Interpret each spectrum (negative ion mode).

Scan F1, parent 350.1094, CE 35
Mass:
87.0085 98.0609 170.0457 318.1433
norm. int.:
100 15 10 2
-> Fragment formulas: 170.0457 C7H8NO4-, 98.0609 C5H8NO-, 87.0085 C3H3O3-. Ion C13H20NO10-, likely [M-H]- of C13H21NO10; structure open. (p = 0.95). It comes off at 3.3 min.
Structure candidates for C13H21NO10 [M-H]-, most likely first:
N-Acetyl-9-O-acetylneuraminic acid, CC(=O)NC1C(O)CC(O)(C(=O)O)OC1C(O)C(O)COC(C)=O: 47%
7-O-Acetyl-N-acetylneuraminic acid, CC(=O)NC1C(O)CC(O)(C(=O)O)OC1C(OC(C)=O)C(O)CO: 10%
CC(=O)NC(C(O)CC(=O)C(=O)O)C(O)C(O)C(O)COC(C)=O: 5%
CC(=O)NC1C(O)CC(O)(C(=O)O)OC1C(O)C(CO)OC(C)=O: 4%
CC(=O)NC1C(OC(C)=O)CC(O)(C(=O)O)OC1C(O)C(O)CO: 3%
not listed: 31%

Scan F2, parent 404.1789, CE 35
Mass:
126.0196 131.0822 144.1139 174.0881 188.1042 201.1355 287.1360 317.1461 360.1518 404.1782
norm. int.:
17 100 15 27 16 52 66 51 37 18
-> Main product ions: 317.1461 C12H21N4O6-, 287.1360 C11H19N4O5-, 201.1355 C8H17N4O2-, 131.0822 C5H11N2O2-. Ion C15H26N5O8-, likely [M-H]- of C15H27N5O8; structure open. (p = 0.98). It comes off at 3.3 min.
Structure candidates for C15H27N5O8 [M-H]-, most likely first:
CC(=O)NC(CO)C(=O)NC(C(=O)NC(CCCNC(N)=O)C(=O)O)C(C)O (in silico): 16%
CC(O)C(NC=O)C(=O)NC(C(=O)NC(CCCNC(N)=O)C(=O)O)C(C)O (in silico): 3%
CC(=O)NC(C(=O)NC(CO)C(=O)NC(CCCNC(N)=O)C(=O)O)C(C)O (in silico): 3%
not listed: 78%

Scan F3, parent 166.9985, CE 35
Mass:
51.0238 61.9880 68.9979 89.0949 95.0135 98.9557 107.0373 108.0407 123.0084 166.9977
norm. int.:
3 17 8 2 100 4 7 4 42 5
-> The ion is C7H3O5-. (p = 1.00). It comes off at 3.3 min.

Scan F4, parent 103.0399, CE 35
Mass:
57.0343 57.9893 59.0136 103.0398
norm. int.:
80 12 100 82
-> Assigned ions: 59.0136 C2H3O2-, 57.0343 C3H5O-. The ion is C4H7O3-. (p = 1.00). It comes off at 3.3 min.

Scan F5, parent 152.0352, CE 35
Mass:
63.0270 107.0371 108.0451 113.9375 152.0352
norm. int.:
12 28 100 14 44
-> Ion C7H6NO3-, likely [M-H]- of C7H7NO3; structure open. (p = 0.99). It comes off at 3.3 min.
Structure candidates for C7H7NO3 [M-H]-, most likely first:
5-Aminosalicylic acid, Nc1ccc(O)c(C(=O)O)c1: 30%
3-amino-4-hydroxybenzoic acid, Nc1cc(C(=O)O)ccc1O: 4%
not listed: 66%

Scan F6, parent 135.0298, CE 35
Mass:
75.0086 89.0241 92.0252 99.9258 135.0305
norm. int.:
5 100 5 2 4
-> Fragment formulas: 89.0241 C3H5O3-, 75.0086 C2H3O3-. The ion is C4H7O5-. (p = 1.00). It comes off at 3.3 min.

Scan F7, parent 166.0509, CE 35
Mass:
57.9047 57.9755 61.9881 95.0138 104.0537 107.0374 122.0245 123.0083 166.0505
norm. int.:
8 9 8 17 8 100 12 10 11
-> Fragments: 122.0245 C6H4NO2-, 95.0138 C5H3O2-. The ion is C8H8NO3-. (p = 1.00). It comes off at 3.3 min.

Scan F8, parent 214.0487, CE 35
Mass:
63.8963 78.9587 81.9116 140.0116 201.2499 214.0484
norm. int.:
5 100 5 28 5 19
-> Fragments: 140.0116 C2H7NO4P-, 78.9587 O3P-. The ion is C5H13NO6P-. (p = 1.00). It comes off at 3.3 min.

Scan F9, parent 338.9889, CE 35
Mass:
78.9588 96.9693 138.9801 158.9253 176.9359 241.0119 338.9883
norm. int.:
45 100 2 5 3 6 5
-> Fragment formulas: 241.0119 C6H10O8P-, 96.9693 H2O4P-, 78.9588 O3P-. Ion C6H13O12P2-, likely [M-H]- of C6H14O12P2; structure open. Class: Organooxygen compounds. (p = 0.99). It comes off at 3.4 min.
Structure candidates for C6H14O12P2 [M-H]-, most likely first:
Fosfructose, O=P(O)(O)OCC1OC(O)(COP(=O)(O)O)C(O)C1O: 30%
1,6-di-O-phosphono-fructose, O=C(COP(=O)(O)O)C(O)C(O)C(O)COP(=O)(O)O: 14%
Fructose 2,6-bisphosphate, O=P(O)(O)OCC1OC(CO)(OP(=O)(O)O)C(O)C1O: 13%
not listed: 43%

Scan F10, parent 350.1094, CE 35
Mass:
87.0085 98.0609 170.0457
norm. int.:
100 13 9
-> Main product ions: 170.0457 C7H8NO4-, 98.0609 C5H8NO-, 87.0085 C3H3O3-. Ion C13H20NO10-, likely [M-H]- of C13H21NO10; structure open. (p = 0.96). It comes off at 3.4 min.
Structure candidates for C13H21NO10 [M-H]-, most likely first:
N-Acetyl-9-O-acetylneuraminic acid, CC(=O)NC1C(O)CC(O)(C(=O)O)OC1C(O)C(O)COC(C)=O: 47%
7-O-Acetyl-N-acetylneuraminic acid, CC(=O)NC1C(O)CC(O)(C(=O)O)OC1C(OC(C)=O)C(O)CO: 10%
CC(=O)NC(C(O)CC(=O)C(=O)O)C(O)C(O)C(O)COC(C)=O: 5%
CC(=O)NC1C(O)CC(O)(C(=O)O)OC1C(O)C(CO)OC(C)=O: 4%
CC(=O)NC1C(OC(C)=O)CC(O)(C(=O)O)OC1C(O)C(O)CO: 3%
not listed: 31%

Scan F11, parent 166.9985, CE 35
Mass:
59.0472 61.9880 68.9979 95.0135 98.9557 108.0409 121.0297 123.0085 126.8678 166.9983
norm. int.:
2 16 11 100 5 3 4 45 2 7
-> Assigned ions: 95.0135 C5H3O2-, 68.9979 C3HO2-. The ion is C7H3O5-. (p = 1.00). It comes off at 3.4 min.

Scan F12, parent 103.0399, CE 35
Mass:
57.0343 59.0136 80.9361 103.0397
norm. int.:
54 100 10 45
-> Peaks explained: 59.0136 C2H3O2-, 57.0343 C3H5O-. The ion is C4H7O3-. (p = 1.00). It comes off at 3.4 min.

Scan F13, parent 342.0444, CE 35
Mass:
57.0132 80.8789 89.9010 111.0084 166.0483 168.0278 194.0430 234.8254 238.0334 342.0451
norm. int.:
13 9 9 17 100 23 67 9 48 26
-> Ion C11H13NNaO10-, likely [M+Na-2H]- of C11H15NO10; structure open. Another ion of the same compound would help confirm this. (p = 0.93). It comes off at 3.4 min.

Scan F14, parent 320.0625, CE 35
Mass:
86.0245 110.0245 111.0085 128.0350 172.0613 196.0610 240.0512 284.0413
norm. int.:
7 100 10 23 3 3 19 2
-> Main product ions: 128.0350 C5H6NO3-, 110.0245 C5H4NO2-. Ion C11H14NO10-, likely [M-H]- of C11H15NO10; structure open. (p = 1.00). It comes off at 3.4 min.
Structure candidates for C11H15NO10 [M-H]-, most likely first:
O=C(O)CCC(NC(=O)CC(O)(CC(=O)O)C(=O)O)C(=O)O: 47%
O=C(O)CCC(NC(=O)C(O)(CC(=O)O)CC(=O)O)C(=O)O: 30%
not listed: 23%

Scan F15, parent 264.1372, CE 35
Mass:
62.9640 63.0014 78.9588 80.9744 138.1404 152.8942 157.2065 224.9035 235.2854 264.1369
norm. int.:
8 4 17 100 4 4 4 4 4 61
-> Ion C11H23NO4P-, likely [M-H]- of C11H24NO4P; structure open. (p = 0.98). It comes off at 3.4 min.
Structure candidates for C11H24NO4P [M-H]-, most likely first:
CCCCCCCCCCNC(=O)P(=O)(O)O (in silico): 14%
not listed: 86%

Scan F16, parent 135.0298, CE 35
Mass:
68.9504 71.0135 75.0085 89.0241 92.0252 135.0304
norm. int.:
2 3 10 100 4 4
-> Main product ions: 89.0241 C3H5O3-, 75.0085 C2H3O3-. The ion is C4H7O5-. Possibly formed in the source. (p = 1.00). It comes off at 3.4 min.

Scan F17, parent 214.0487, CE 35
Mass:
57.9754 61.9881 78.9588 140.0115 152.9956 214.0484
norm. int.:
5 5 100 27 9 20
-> Peaks explained: 152.9956 C3H6O5P-, 140.0115 C2H7NO4P-, 78.9588 O3P-. The ion is C5H13NO6P-. (p = 1.00). It comes off at 3.4 min.

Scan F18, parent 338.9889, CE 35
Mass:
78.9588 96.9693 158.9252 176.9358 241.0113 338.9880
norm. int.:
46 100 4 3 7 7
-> Fragments: 241.0113 C6H10O8P-, 96.9693 H2O4P-, 78.9588 O3P-. Ion C6H13O12P2-, likely [M-H]- of C6H14O12P2; structure open. Class: Organooxygen compounds. (p = 0.99). It comes off at 3.5 min.
Structure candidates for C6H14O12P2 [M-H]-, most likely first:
Fosfructose, O=P(O)(O)OCC1OC(O)(COP(=O)(O)O)C(O)C1O: 30%
1,6-di-O-phosphono-fructose, O=C(COP(=O)(O)O)C(O)C(O)C(O)COP(=O)(O)O: 14%
Fructose 2,6-bisphosphate, O=P(O)(O)OCC1OC(CO)(OP(=O)(O)O)C(O)C1O: 13%
not listed: 43%

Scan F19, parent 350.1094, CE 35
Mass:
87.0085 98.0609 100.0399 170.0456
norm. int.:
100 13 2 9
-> Fragment formulas: 98.0609 C5H8NO-, 87.0085 C3H3O3-. Ion C13H20NO10-, likely [M-H]- of C13H21NO10; structure open. (p = 0.96). It comes off at 3.5 min.
Structure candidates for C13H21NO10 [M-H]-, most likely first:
N-Acetyl-9-O-acetylneuraminic acid, CC(=O)NC1C(O)CC(O)(C(=O)O)OC1C(O)C(O)COC(C)=O: 47%
7-O-Acetyl-N-acetylneuraminic acid, CC(=O)NC1C(O)CC(O)(C(=O)O)OC1C(OC(C)=O)C(O)CO: 10%
CC(=O)NC(C(O)CC(=O)C(=O)O)C(O)C(O)C(O)COC(C)=O: 5%
CC(=O)NC1C(O)CC(O)(C(=O)O)OC1C(O)C(CO)OC(C)=O: 4%
CC(=O)NC1C(OC(C)=O)CC(O)(C(=O)O)OC1C(O)C(O)CO: 3%
not listed: 31%

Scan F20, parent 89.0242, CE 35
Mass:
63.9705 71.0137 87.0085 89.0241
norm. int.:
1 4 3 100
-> The ion is C3H5O3-. (p = 0.92). It comes off at 3.5 min.
Structure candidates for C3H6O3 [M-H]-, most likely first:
Lactic acid, CC(O)C(=O)O: 30%
Dihydroxyacetone, O=C(CO)CO: 4%
1,1-dihydroxypropan-2-one, CC(=O)C(O)O: 4%
not listed: 62%

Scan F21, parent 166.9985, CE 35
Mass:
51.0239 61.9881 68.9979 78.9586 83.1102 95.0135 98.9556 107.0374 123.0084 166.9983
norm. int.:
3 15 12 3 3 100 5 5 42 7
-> Fragments: 95.0135 C5H3O2-, 68.9979 C3HO2-. The ion is C7H3O5-. (p = 1.00). It comes off at 3.5 min.

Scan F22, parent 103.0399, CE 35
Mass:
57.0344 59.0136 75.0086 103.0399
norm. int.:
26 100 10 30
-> Fragment formulas: 75.0086 C2H3O3-, 59.0136 C2H3O2-, 57.0344 C3H5O-. The ion is C4H7O3-. (p = 0.99). It comes off at 3.5 min.

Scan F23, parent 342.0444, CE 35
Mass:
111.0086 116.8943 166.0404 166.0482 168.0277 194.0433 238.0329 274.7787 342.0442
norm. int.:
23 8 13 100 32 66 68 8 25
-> Ion C11H13NNaO10-, likely [M+Na-2H]- of C11H15NO10; structure open. Class: Carboxylic acids and derivatives. Another ion of the same compound would help confirm this. (p = 0.93). It comes off at 3.5 min.

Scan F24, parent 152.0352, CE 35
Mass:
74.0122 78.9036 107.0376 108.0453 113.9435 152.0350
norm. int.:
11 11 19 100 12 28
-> Ion C7H6NO3-, likely [M-H]- of C7H7NO3; structure open. (p = 0.99). It comes off at 3.5 min.
Structure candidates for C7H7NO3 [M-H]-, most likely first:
5-Aminosalicylic acid, Nc1ccc(O)c(C(=O)O)c1: 30%
not listed: 70%

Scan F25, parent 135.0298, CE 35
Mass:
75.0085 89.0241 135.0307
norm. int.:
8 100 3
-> Peaks explained: 89.0241 C3H5O3-, 75.0085 C2H3O3-. The ion is C4H7O5-. Possibly formed in the source. (p = 1.00). It comes off at 3.5 min.

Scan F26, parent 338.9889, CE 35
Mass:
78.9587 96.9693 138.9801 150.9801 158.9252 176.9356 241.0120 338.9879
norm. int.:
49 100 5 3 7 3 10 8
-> Ion C6H13O12P2-, likely [M-H]- of C6H14O12P2; structure open. Class: Organooxygen compounds. (p = 0.99). It comes off at 3.5 min.
Structure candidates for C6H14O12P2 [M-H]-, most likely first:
Fosfructose, O=P(O)(O)OCC1OC(O)(COP(=O)(O)O)C(O)C1O: 30%
1,6-di-O-phosphono-fructose, O=C(COP(=O)(O)O)C(O)C(O)C(O)COP(=O)(O)O: 14%
Fructose 2,6-bisphosphate, O=P(O)(O)OCC1OC(CO)(OP(=O)(O)O)C(O)C1O: 13%
not listed: 43%

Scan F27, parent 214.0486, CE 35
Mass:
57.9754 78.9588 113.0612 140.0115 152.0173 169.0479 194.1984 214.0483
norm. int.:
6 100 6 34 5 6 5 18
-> Fragment formulas: 140.0115 C2H7NO4P-, 78.9588 O3P-. The ion is C5H13NO6P-. (p = 0.96). It comes off at 3.6 min.

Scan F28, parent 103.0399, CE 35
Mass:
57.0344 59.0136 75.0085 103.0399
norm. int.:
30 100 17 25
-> Assigned ions: 75.0085 C2H3O3-, 59.0136 C2H3O2-, 57.0344 C3H5O-. The ion is C4H7O3-. (p = 0.99). It comes off at 3.6 min.

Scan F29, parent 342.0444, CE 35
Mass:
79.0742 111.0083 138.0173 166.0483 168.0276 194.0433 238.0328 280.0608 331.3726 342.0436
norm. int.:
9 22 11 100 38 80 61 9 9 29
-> Ion C11H13NNaO10-, likely [M+Na-2H]- of C11H15NO10; structure open. Another ion of the same compound would help confirm this. (p = 0.93). It comes off at 3.6 min.

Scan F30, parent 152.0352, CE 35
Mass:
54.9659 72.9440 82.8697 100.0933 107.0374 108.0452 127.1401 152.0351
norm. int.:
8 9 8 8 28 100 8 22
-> Ion C7H6NO3-, likely [M-H]- of C7H7NO3; structure open. (p = 0.99). It comes off at 3.6 min.
Structure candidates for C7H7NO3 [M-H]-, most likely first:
5-Aminosalicylic acid, Nc1ccc(O)c(C(=O)O)c1: 30%
3-amino-4-hydroxybenzoic acid, Nc1cc(C(=O)O)ccc1O: 6%
not listed: 64%

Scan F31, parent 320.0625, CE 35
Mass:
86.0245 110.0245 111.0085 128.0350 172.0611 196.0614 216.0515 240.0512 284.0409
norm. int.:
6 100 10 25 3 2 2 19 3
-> Assigned ions: 240.0512 C10H10NO6-, 128.0350 C5H6NO3-, 111.0085 C5H3O3-, 110.0245 C5H4NO2-, 86.0245 C3H4NO2-. Ion C11H14NO10-, likely [M-H]- of C11H15NO10; structure open. (p = 1.00). It comes off at 3.6 min.
Structure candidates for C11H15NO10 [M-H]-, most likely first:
O=C(O)CCC(NC(=O)CC(O)(CC(=O)O)C(=O)O)C(=O)O: 47%
O=C(O)CCC(NC(=O)C(O)(CC(=O)O)CC(=O)O)C(=O)O: 30%
not listed: 23%

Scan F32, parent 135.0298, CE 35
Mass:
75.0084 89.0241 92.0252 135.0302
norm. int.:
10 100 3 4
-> Peaks explained: 89.0241 C3H5O3-, 75.0084 C2H3O3-. The ion is C4H7O5-. Possibly formed in the source. (p = 1.00). It comes off at 3.6 min.

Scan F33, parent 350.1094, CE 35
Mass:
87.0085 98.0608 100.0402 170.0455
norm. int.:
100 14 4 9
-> Peaks explained: 98.0608 C5H8NO-, 87.0085 C3H3O3-. Ion C13H20NO10-, likely [M-H]- of C13H21NO10; structure open. (p = 0.96). It comes off at 3.6 min.
Structure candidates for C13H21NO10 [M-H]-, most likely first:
N-Acetyl-9-O-acetylneuraminic acid, CC(=O)NC1C(O)CC(O)(C(=O)O)OC1C(O)C(O)COC(C)=O: 47%
7-O-Acetyl-N-acetylneuraminic acid, CC(=O)NC1C(O)CC(O)(C(=O)O)OC1C(OC(C)=O)C(O)CO: 10%
CC(=O)NC(C(O)CC(=O)C(=O)O)C(O)C(O)C(O)COC(C)=O: 5%
CC(=O)NC1C(O)CC(O)(C(=O)O)OC1C(O)C(CO)OC(C)=O: 4%
CC(=O)NC1C(OC(C)=O)CC(O)(C(=O)O)OC1C(O)C(O)CO: 3%
not listed: 31%

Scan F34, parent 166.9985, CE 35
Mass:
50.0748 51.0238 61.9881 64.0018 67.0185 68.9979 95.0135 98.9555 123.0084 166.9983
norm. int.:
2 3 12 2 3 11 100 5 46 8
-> Assigned ions: 95.0135 C5H3O2-, 68.9979 C3HO2-. The ion is C7H3O5-. (p = 1.00). It comes off at 3.6 min.

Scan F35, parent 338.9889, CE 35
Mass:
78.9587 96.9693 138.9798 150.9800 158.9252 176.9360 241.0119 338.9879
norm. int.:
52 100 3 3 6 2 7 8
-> Main product ions: 241.0119 C6H10O8P-, 96.9693 H2O4P-, 78.9587 O3P-. Ion C6H13O12P2-, likely [M-H]- of C6H14O12P2; structure open. (p = 0.99). It comes off at 3.6 min.
Structure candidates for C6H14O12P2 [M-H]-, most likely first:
Fosfructose, O=P(O)(O)OCC1OC(O)(COP(=O)(O)O)C(O)C1O: 30%
1,6-di-O-phosphono-fructose, O=C(COP(=O)(O)O)C(O)C(O)C(O)COP(=O)(O)O: 14%
Fructose 2,6-bisphosphate, O=P(O)(O)OCC1OC(CO)(OP(=O)(O)O)C(O)C1O: 13%
not listed: 43%

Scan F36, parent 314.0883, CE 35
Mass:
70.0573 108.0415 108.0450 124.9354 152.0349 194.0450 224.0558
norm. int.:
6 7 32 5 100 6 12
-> Assigned ions: 152.0349 C7H6NO3-, 108.0450 C6H6NO-. Ion C13H16NO8-, likely [M-H]- of C13H17NO8; structure open. (p = 0.89). It comes off at 3.6 min.

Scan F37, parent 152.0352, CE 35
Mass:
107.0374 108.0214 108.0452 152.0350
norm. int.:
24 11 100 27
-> Ion C7H6NO3-, likely [M-H]- of C7H7NO3; structure open. (p = 0.99). It comes off at 3.7 min.
Structure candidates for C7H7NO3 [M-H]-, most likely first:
5-Aminosalicylic acid, Nc1ccc(O)c(C(=O)O)c1: 23%
2-Amino-5-hydroxybenzoic acid, Nc1ccc(O)cc1C(=O)O: 14%
not listed: 63%

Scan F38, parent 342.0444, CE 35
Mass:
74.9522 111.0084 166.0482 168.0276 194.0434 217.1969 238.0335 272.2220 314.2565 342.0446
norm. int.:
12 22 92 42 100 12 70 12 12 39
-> Ion C11H13NNaO10-, likely [M+Na-2H]- of C11H15NO10; structure open. Another ion of the same compound would help confirm this. (p = 0.93). It comes off at 3.7 min.

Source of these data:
Species: Homo sapiens
MS platform: Thermo Fusion Tribrid Orbitrap
Material: colon biopsy
Clinical group: ulcerative colitis
Treatment: after FMT-AID
Run details: chromatography: Reversed phase; ACQUITY UPLC CSH C18 (100 x 1 mm, 1.7 um); sample source: Biopsy; factor: Post-FMT
Title: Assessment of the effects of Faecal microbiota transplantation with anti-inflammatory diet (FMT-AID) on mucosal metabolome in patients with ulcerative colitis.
